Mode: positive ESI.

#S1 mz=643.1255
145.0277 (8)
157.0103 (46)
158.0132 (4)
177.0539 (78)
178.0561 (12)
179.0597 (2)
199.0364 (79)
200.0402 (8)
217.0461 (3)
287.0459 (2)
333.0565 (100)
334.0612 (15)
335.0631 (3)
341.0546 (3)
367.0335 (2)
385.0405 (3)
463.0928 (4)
The ion is C28H28NaO16+. It comes off at 3.8 min.
Peak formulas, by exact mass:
m/z 145.0277 C9H5O2+
m/z 157.0103 C4H6NaO5+
m/z 177.0539 C10H9O3+
m/z 199.0364 C10H8NaO3+
m/z 333.0565 C14H14NaO8+

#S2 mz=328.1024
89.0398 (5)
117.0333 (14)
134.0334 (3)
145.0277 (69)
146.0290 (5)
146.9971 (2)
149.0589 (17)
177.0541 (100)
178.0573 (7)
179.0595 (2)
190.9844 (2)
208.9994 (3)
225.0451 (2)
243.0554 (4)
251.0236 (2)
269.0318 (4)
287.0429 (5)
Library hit: feruloyl malate; C14H14O8; [M+NH4]+; COc1cc(C=CC(=O)OC(CC(=O)O)C(=O)O)ccc1O. It comes off at 3.8 min.
Peak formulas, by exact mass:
m/z 117.0333 C8H5O+
m/z 145.0277 C9H5O2+
m/z 149.0589 C9H9O2+ (*C=Cc1ccc(O)c(OC)c1)
m/z 177.0541 C10H9O3+ feruloyl acylium

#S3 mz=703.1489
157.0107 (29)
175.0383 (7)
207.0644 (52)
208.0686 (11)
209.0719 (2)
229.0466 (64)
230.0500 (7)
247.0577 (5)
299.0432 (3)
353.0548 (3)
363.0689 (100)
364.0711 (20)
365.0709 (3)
The ion is C30H32NaO18+. It comes off at 3.8 min.
Peak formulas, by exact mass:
m/z 157.0107 C4H6NaO5+
m/z 175.0383 C10H7O3+
m/z 207.0644 C11H11O4+
m/z 229.0466 C11H10NaO4+
m/z 247.0577 C11H12NaO5+

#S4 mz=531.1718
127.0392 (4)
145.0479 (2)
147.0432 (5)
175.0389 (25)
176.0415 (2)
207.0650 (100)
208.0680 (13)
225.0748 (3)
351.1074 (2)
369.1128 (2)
The ion is C23H31O14+. It comes off at 4.2 min.
Peak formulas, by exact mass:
m/z 127.0392 C6H7O3+
m/z 147.0432 C9H7O2+
m/z 175.0389 C10H7O3+
m/z 207.0650 C11H11O4+

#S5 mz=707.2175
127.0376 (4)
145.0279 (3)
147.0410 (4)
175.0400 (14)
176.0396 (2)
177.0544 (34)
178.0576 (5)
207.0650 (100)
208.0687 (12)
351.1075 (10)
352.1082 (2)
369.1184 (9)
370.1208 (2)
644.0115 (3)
The ion is C33H39O17+. Class: Cinnamic acids and derivatives. It comes off at 4.5 min.
Chance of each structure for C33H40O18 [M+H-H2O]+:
2-Feruloyl-1-sinapoylgentiobiose, COc1cc(C=CC(=O)OC2C(OC(=O)C=Cc3cc(OC)c(O)c(OC)c3)OC(COC3OC(CO)C(O)C(O)C3O)C(O)C2O)ccc1O, p=0.06
Arillanin A, COc1cc(C=CC(=O)OC2C(O)C(CO)OC2(CO)OC2OC(COC(=O)C=Cc3cc(OC)c(O)c(OC)c3)C(O)C(O)C2O)ccc1O, p=0.04
COc1cc(C=CC(=O)OC2C(O)C(CO)OC(OC3(CO)OC(COC(=O)C=Cc4cc(OC)c(O)c(OC)c4)C(O)C3O)C2O)ccc1O, p=0.03
something else, p=0.87
Peak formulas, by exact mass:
m/z 177.0544 C10H9O3+
m/z 207.0650 C11H11O4+
m/z 351.1075 C17H19O8+
m/z 369.1184 C17H21O9+

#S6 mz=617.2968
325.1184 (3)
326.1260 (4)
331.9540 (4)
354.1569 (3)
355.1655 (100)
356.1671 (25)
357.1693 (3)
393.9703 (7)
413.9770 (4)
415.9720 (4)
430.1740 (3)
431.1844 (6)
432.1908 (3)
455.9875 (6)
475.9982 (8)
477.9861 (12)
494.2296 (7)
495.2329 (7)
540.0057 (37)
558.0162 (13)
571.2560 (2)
C34H41N4O7+; most likely C34H40N4O7 as [M+H]+. No structure assigned. It comes off at 4.6 min.
Peak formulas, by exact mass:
m/z 355.1655 C20H23N2O4+
m/z 431.1844 C27H27O5+

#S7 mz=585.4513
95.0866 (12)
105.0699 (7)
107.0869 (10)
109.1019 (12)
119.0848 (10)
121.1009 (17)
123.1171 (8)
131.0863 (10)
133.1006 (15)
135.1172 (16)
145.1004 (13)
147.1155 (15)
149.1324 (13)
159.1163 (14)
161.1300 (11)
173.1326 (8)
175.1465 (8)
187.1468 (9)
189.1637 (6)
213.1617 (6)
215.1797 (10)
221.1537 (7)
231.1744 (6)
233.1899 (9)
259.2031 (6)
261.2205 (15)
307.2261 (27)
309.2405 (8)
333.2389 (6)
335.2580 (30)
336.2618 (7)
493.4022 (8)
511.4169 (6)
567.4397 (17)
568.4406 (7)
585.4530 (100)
The ion is C37H61O5+. Class: Glycerolipids. It comes off at 9.2 min.
Peak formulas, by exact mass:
m/z 105.0699 C8H9+
m/z 109.1019 C8H13+
m/z 119.0848 C9H11+
m/z 121.1009 C9H13+
m/z 123.1171 C9H15+
m/z 131.0863 C10H11+
m/z 133.1006 C10H13+
m/z 135.1172 C10H15+
m/z 145.1004 C11H13+
m/z 149.1324 C11H17+
m/z 159.1163 C12H15+
m/z 173.1326 C13H17+
m/z 189.1637 C14H21+
m/z 215.1797 C16H23+
m/z 221.1537 C14H21O2+
m/z 231.1744 C16H23O+
m/z 233.1899 C16H25O+
m/z 261.2205 C18H29O+
m/z 307.2261 C19H31O3+
m/z 309.2405 C19H33O3+
m/z 335.2580 C21H35O3+
m/z 493.4022 C34H53O2+ (C3H8O3 lost)
m/z 511.4169 C34H55O3+ (C3H6O2 lost)
m/z 567.4397 C37H59O4+ (H2O lost)
m/z 585.4530 precursor

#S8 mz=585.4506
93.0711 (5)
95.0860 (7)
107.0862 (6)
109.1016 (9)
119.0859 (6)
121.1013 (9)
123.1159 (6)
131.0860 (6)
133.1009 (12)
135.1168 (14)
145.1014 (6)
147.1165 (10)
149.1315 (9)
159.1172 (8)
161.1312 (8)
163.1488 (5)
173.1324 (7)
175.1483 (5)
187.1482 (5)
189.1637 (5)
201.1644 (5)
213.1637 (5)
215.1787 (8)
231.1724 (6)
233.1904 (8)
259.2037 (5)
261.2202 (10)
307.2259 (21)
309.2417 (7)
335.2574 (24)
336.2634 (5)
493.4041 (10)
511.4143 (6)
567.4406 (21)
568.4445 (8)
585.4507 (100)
The ion is C37H61O5+. Class: Glycerolipids. It comes off at 9.7 min.
Peak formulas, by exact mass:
m/z 95.0860 C7H11+
m/z 107.0862 C8H11+
m/z 109.1016 C8H13+
m/z 119.0859 C9H11+
m/z 121.1013 C9H13+
m/z 123.1159 C9H15+
m/z 131.0860 C10H11+
m/z 133.1009 C10H13+
m/z 135.1168 C10H15+
m/z 145.1014 C11H13+
m/z 147.1165 C11H15+
m/z 149.1315 C11H17+
m/z 159.1172 C12H15+
m/z 163.1488 C12H19+
m/z 173.1324 C13H17+
m/z 175.1483 C13H19+
m/z 187.1482 C14H19+
m/z 189.1637 C14H21+
m/z 201.1644 C15H21+
m/z 213.1637 C16H21+
m/z 215.1787 C16H23+
m/z 233.1904 C16H25O+
m/z 261.2202 C18H29O+
m/z 307.2259 C19H31O3+
m/z 309.2417 C19H33O3+
m/z 335.2574 C21H35O3+
m/z 493.4041 C34H53O2+ (C3H8O3 lost)
m/z 511.4143 C34H55O3+ (C3H6O2 lost)
m/z 567.4406 C37H59O4+ (H2O lost)
m/z 585.4507 precursor

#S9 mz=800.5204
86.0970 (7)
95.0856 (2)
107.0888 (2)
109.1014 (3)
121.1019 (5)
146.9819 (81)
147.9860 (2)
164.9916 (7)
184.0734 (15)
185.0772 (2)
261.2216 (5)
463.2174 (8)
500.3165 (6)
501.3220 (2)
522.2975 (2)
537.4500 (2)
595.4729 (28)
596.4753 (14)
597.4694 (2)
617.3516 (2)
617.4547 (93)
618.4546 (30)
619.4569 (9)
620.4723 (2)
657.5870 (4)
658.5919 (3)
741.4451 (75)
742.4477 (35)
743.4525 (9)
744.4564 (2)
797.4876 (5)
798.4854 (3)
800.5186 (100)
The ion is C44H76NNaO8P+. Class: Glycerophospholipids. It comes off at 10.0 min.
Peak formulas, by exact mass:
m/z 86.0970 C5H12N+
m/z 121.1019 C9H13+
m/z 146.9819 C2H5NaO4P+
m/z 164.9916 C2H7NaO5P+
m/z 261.2216 C18H29O+
m/z 595.4729 C39H63O4+
m/z 741.4451 C41H67NaO8P+ (C3H9N lost)
m/z 800.5186 precursor

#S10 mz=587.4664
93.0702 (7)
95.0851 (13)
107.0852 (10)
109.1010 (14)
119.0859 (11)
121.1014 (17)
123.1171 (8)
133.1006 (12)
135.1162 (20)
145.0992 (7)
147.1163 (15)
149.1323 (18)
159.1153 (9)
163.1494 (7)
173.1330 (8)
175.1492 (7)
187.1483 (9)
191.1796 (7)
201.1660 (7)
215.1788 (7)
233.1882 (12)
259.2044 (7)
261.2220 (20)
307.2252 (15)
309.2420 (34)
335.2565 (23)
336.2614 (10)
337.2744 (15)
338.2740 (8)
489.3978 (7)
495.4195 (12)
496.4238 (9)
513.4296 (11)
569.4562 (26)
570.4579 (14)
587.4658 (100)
The ion is C37H63O5+. Class: Glycerolipids. It comes off at 10.1 min.
Peak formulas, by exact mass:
m/z 93.0702 C7H9+
m/z 95.0851 C7H11+
m/z 107.0852 C8H11+
m/z 109.1010 C8H13+
m/z 119.0859 C9H11+
m/z 121.1014 C9H13+
m/z 123.1171 C9H15+
m/z 133.1006 C10H13+
m/z 135.1162 C10H15+
m/z 147.1163 C11H15+
m/z 149.1323 C11H17+
m/z 173.1330 C13H17+
m/z 187.1483 C14H19+
m/z 191.1796 C14H23+
m/z 215.1788 C16H23+
m/z 259.2044 C18H27O+
m/z 261.2220 C18H29O+
m/z 307.2252 C19H31O3+
m/z 309.2420 C19H33O3+
m/z 335.2565 C21H35O3+
m/z 337.2744 C21H37O3+
m/z 495.4195 C34H55O2+ (C3H8O3 lost)
m/z 513.4296 C34H57O3+ (C3H6O2 lost)
m/z 569.4562 C37H61O4+ (H2O lost)
m/z 587.4658 precursor

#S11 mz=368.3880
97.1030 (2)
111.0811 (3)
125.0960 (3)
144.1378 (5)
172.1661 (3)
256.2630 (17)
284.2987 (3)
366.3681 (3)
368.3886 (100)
C24H50NO+; most likely C24H49NO as [M+H]+. No structure assigned. Class: Fatty Acyls. It comes off at 10.3 min.
Chance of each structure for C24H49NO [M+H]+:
N-octylhexadecanamide, CCCCCCCCCCCCCCCC(=O)NCCCCCCCC, p=0.45
N-dodecyldodecanamide, CCCCCCCCCCCCNC(=O)CCCCCCCCCCC, p=0.03
something else, p=0.52
Peak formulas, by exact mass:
m/z 111.0811 C7H11O+
m/z 125.0960 C8H13O+
m/z 144.1378 C8H18NO+
m/z 256.2630 C16H34NO+
m/z 368.3886 precursor

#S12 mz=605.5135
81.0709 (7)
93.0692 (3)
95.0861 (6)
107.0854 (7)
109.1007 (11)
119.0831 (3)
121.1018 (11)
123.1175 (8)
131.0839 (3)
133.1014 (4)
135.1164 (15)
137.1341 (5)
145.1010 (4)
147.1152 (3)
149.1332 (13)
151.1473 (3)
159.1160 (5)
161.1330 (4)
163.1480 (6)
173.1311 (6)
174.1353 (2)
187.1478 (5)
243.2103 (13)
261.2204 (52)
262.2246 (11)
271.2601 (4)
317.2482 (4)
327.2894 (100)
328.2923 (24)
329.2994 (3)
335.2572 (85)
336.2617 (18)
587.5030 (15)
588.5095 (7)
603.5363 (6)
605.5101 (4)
C38H69O5+; most likely C38H68O5 as [M+H]+. No structure assigned. It comes off at 10.4 min.
Peak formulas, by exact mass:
m/z 95.0861 C7H11+
m/z 107.0854 C8H11+
m/z 109.1007 C8H13+
m/z 121.1018 C9H13+
m/z 123.1175 C9H15+
m/z 133.1014 C10H13+
m/z 135.1164 C10H15+
m/z 145.1010 C11H13+
m/z 149.1332 C11H17+
m/z 159.1160 C12H15+
m/z 163.1480 C12H19+
m/z 187.1478 C14H19+
m/z 243.2103 C18H27+
m/z 261.2204 C18H29O+
m/z 327.2894 C20H39O3+
m/z 335.2572 C21H35O3+
m/z 587.5030 C38H67O4+ (H2O lost)
m/z 605.5101 precursor

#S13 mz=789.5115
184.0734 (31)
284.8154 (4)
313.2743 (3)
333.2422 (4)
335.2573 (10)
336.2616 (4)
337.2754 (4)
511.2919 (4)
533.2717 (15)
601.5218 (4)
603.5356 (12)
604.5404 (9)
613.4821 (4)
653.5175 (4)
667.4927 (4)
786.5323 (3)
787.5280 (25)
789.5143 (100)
Not annotated. It comes off at 10.6 min.

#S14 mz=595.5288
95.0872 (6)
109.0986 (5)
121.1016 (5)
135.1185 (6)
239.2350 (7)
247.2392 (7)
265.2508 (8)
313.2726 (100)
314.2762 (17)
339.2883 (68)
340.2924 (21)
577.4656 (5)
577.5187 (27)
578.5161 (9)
DG 16:0_18:1, C37H70O5, [M+H]+ (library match). It comes off at 11.0 min.
Peak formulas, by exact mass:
m/z 121.1016 C9H13+
m/z 265.2508 C18H33O+
m/z 313.2726 C19H37O3+
m/z 339.2883 C21H39O3+
m/z 577.5187 C37H69O4+ (H2O lost)

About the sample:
Source given for the study: food metagenome
Instrument: maXis
Study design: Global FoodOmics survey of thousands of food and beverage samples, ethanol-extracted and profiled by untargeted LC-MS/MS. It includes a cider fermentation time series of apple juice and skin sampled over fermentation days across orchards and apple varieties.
Sample metadata: method: C18 reverse phase, positive ESI, maXis Impact HD; material: food; extract: ethanol-water
Project: GFOP - Food - Plate1-26;28
MassIVE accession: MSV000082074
